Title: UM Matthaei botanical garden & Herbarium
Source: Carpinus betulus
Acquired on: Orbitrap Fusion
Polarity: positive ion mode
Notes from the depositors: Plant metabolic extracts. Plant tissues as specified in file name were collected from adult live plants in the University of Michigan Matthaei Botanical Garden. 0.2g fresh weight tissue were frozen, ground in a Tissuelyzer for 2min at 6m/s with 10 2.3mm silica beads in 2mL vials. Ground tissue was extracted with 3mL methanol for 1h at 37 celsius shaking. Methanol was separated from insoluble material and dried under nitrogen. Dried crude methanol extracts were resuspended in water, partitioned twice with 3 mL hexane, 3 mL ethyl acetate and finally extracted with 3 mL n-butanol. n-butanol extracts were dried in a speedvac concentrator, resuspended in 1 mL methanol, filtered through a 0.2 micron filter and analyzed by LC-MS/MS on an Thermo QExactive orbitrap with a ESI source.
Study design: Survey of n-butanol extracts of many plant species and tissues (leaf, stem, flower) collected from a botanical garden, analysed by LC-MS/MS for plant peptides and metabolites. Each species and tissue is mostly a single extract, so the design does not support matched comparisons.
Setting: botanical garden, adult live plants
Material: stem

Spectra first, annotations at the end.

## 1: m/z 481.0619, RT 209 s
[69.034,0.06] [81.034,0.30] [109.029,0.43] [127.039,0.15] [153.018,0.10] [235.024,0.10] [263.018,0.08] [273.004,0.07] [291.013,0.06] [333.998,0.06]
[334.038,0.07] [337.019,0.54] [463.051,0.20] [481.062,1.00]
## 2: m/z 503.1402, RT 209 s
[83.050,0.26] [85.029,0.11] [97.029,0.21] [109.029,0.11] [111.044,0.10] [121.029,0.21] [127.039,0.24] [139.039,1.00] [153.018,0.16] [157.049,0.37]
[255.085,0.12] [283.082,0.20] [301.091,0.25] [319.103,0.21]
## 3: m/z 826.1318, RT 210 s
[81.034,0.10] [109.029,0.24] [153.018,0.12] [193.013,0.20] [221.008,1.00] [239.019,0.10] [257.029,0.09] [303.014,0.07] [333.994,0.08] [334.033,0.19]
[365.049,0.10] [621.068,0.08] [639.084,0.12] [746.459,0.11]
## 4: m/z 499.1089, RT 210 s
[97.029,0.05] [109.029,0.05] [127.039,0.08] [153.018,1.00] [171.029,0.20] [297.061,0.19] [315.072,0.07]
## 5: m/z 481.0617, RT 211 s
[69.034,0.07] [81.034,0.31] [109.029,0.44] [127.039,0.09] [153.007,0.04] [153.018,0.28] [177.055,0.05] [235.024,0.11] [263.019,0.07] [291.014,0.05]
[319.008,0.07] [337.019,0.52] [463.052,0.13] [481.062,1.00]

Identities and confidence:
1 (481.0619): Composition C20H17O14+; not identified further.
Assigned peaks: 481.062 C20H17O14+ (precursor); 463.051 C20H15O13+ loss of H2O; 337.019 C14H9O10+ loss of C6H8O4; 291.013 C13H7O8+ loss of C7H10O6; 263.018 C12H7O7+; 235.024 C11H7O6+; 153.018 C7H5O4+; 127.039 C6H7O3+; 109.029 C6H5O2+; 81.034 C5H5O+; 69.034 C4H5O+
2 (503.1402): Composition C21H27O14+; not identified further. Estimated probability 0.96.
Assigned peaks: 319.103 C13H19O9+ loss of C8H8O5; 301.091 C13H17O8+; 283.082 C13H15O7+; 157.049 C7H9O4+; 153.018 C7H5O4+; 139.039 C7H7O3+; 127.039 C6H7O3+; 121.029 C7H5O2+; 111.044 C6H7O2+; 109.029 C6H5O2+; 97.029 C5H5O2+; 85.029 C4H5O2+; 83.050 C5H7O+
3 (826.1318): Ion C33H32NO24+, likely [M+NH4]+ of C33H28O24; structure open. Likely class: Tannins.
Assigned peaks: 639.084 C26H23O19+ loss of C7H9NO5; 365.049 C16H13O10+; 334.033 C15H10O9+•; 257.029 C10H9O8+; 239.019 C10H7O7+; 193.013 C9H5O5+; 153.018 C7H5O4+; 109.029 C6H5O2+; 81.034 C5H5O+
4 (499.1089): Composition C21H23O14+; not identified further. Estimated probability 1.00.
Assigned peaks: 315.072 C13H15O9+ loss of C8H8O5; 297.061 C13H13O8+; 171.029 C7H7O5+; 153.018 C7H5O4+; 127.039 C6H7O3+; 109.029 C6H5O2+; 97.029 C5H5O2+
5 (481.0617): Composition C20H17O14+; not identified further. Estimated probability 0.96.
Assigned peaks: 481.062 C20H17O14+ (precursor); 463.052 C20H15O13+ loss of H2O; 337.019 C14H9O10+ loss of C6H8O4; 291.014 C13H7O8+ loss of C7H10O6; 263.019 C12H7O7+; 235.024 C11H7O6+; 177.055 C10H9O3+; 153.018 C7H5O4+; 127.039 C6H7O3+; 109.029 C6H5O2+; 81.034 C5H5O+; 69.034 C4H5O+
